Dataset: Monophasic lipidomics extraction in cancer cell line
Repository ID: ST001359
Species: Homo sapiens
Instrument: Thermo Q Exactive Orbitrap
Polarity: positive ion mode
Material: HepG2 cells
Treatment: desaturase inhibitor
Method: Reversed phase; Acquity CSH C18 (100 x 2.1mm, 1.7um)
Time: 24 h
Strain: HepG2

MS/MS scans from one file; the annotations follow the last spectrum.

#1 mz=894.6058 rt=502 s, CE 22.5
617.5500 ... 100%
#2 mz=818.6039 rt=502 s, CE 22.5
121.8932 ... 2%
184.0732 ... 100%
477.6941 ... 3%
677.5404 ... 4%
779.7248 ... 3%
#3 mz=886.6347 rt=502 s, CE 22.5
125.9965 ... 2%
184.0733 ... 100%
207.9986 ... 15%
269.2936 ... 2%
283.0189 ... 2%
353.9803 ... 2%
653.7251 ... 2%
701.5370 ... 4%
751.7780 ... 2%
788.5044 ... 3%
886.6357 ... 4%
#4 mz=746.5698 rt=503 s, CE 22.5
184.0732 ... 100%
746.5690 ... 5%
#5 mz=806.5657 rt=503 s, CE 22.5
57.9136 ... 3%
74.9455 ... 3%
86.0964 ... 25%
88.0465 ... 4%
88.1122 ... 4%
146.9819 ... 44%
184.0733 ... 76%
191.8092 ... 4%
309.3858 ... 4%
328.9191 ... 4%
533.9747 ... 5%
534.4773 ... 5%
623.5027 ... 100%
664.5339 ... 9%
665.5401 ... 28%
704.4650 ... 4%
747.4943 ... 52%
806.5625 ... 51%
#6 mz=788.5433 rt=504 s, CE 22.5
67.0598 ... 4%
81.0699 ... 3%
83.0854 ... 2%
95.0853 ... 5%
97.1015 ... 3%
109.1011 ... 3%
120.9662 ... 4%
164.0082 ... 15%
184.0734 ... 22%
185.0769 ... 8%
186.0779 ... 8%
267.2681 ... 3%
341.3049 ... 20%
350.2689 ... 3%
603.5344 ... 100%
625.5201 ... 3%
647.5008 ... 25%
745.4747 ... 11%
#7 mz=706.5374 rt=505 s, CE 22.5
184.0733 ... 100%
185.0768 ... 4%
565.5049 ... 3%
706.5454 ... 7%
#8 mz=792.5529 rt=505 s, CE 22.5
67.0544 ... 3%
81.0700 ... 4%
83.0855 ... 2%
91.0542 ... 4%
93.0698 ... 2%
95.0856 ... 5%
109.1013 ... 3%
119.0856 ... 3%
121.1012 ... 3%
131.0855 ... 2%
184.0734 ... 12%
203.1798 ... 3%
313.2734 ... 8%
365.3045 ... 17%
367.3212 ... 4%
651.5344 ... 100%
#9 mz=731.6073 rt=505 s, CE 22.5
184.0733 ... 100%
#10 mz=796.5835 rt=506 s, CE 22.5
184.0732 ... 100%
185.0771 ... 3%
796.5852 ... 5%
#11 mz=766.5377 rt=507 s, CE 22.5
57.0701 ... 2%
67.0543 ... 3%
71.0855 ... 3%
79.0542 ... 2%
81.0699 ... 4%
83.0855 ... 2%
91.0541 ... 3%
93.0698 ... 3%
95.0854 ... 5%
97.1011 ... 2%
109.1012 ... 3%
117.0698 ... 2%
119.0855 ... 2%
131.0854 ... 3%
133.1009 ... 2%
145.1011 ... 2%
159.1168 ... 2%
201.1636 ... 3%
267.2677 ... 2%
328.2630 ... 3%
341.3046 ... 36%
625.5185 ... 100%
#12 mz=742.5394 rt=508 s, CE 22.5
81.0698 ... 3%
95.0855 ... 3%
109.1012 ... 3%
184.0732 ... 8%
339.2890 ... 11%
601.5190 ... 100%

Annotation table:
1 (894.6058): PI 37:2, C46H85O13P, [M+NH4]+; phosphatidylinositol by its class-specific fragments. Only the total of carbons and double bonds is known.
Peaks: 617.5500 = C40H73O4+
2 (818.6039): ether phosphatidylcholine; PC O-40:7; C48H84NO7P; [M+H]+. Sum composition; the individual chains are not resolved.
Peaks: 184.0732 = C5H15NO4P+
3 (886.6347): Level 3: PC 44:8 | C52H88NO8P | [M+H]+. Sum composition; the individual chains are not resolved.
Peaks: 184.0733 = C5H15NO4P+ | 886.6357 = C52H89NO8P+ (precursor)
4 (746.5698): Lipid PC 33:1 (C41H80NO8P, [M+H]+); chains and positions are not fixed.
Peaks: 184.0732 = C5H15NO4P+ | 746.5690 = C41H81NO8P+ (precursor)
5 (806.5657): Ion formula C44H82NNaO8P+; adduct and structure open.
Peaks: 86.0964 = C5H12N+ | 88.1122 = C5H14N+ | 146.9819 = C2H5NaO4P+ | 704.4650 = C38H68NNaO7P+ loss of C6H14O | 747.4943 = C41H73NaO8P+ loss of C3H9N | 806.5625 = C44H82NNaO8P+ (precursor)
6 (788.5433): PS 36:2, C42H78NO10P, [M+H]+; phosphatidylserine by its class-specific fragments. Only the total of carbons and double bonds is known.
Peaks: 95.0853 = C7H11+ | 341.3049 = C21H41O3+ | 603.5344 = C39H71O4+ loss of C3H8NO6P | 647.5008 = C36H72O7P+ loss of C6H7NO3
7 (706.5374): Level 3: PC 30:0 | C38H76NO8P | [M+H]+. Sum composition; the individual chains are not resolved.
Peaks: 184.0733 = C5H15NO4P+ | 706.5454 = C38H77NO8P+ (precursor)
8 (792.5529): Ion formula C45H79NO8P+; adduct and structure open.
Peaks: 95.0856 = C7H11+ | 184.0734 = C5H15NO4P+ | 313.2734 = C19H37O3+ | 365.3045 = C23H41O3+ | 651.5344 = C43H71O4+ loss of C2H8NO4P
9 (731.6073): Ion formula C41H84N2O6P+; adduct and structure open.
Peaks: 184.0733 = C5H15NO4P+
10 (796.5835): Likely formula C45H82NO8P ([M+H]+, ion C45H83NO8P+). Likely class: Glycerophospholipids.
Peaks: 184.0732 = C5H15NO4P+ | 796.5852 = C45H83NO8P+ (precursor)
11 (766.5377): [M+H]+ of PE 38:5, C43H76NO8P (rule-based lipid annotation). Only the total of carbons and double bonds is known.
Peaks: 95.0854 = C7H11+ | 341.3046 = C21H41O3+ | 625.5185 = C41H69O4+ loss of C2H8NO4P
12 (742.5394): Ion formula C41H77NO8P+; adduct and structure open. Likely class: Glycerophospholipids.
Peaks: 184.0732 = C5H15NO4P+ | 339.2890 = C21H39O3+ | 601.5190 = C39H69O4+ loss of C2H8NO4P
